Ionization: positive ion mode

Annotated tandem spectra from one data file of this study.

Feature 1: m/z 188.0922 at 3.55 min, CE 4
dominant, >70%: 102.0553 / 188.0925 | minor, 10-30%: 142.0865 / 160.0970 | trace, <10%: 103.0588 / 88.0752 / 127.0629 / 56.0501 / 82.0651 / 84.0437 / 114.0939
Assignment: Ion formula C8H14NO4+; adduct and structure open. Class: Carboxylic acids and derivatives.
Peak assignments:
- m/z 88.0752 C4H10NO+ (loss of C4H4O3)
- m/z 102.0553 C4H8NO2+ (loss of C4H6O2)
- m/z 142.0865 C7H12NO2+ (loss of CH2O2)
- m/z 160.0970 C7H14NO3+ (loss of CO)
- m/z 188.0925 C8H14NO4+ precursor

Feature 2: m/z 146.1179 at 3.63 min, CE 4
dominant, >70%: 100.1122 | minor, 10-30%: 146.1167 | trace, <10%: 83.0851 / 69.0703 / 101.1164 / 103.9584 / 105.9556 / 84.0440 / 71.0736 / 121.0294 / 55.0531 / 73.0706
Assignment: Ion formula C7H16NO2+; adduct and structure open.
Peak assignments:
- m/z 69.0703 C5H9+ (loss of C2H7NO2)
- m/z 83.0851 C6H11+ (loss of CH5NO2)
- m/z 100.1122 C6H14N+ (loss of CH2O2)
- m/z 146.1167 C7H16NO2+ precursor

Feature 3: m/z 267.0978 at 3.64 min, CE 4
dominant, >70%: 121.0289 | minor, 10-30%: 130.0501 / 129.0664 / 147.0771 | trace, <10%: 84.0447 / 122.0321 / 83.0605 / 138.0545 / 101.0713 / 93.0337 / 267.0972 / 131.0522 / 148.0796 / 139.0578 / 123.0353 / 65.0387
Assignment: Ion C12H15N2O5+, likely [M+H]+ of C12H14N2O5; structure open. Class: Carboxylic acids and derivatives.
Peak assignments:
- m/z 83.0605 C4H7N2+ (loss of C8H8O5)
- m/z 84.0447 C4H6NO+ (loss of C8H9NO4)
- m/z 93.0337 C6H5O+ (loss of C6H10N2O4)
- m/z 101.0713 C4H9N2O+ (loss of C8H6O4)
- m/z 121.0289 C7H5O2+ (loss of C5H10N2O3)
- m/z 129.0664 C5H9N2O2+ (loss of C7H6O3)
- m/z 130.0501 C5H8NO3+ (loss of C7H7NO2)
- m/z 138.0545 C7H8NO2+ (loss of C5H7NO3)
- m/z 147.0771 C5H11N2O3+ (loss of C7H4O2)
- m/z 267.0972 C12H15N2O5+ precursor
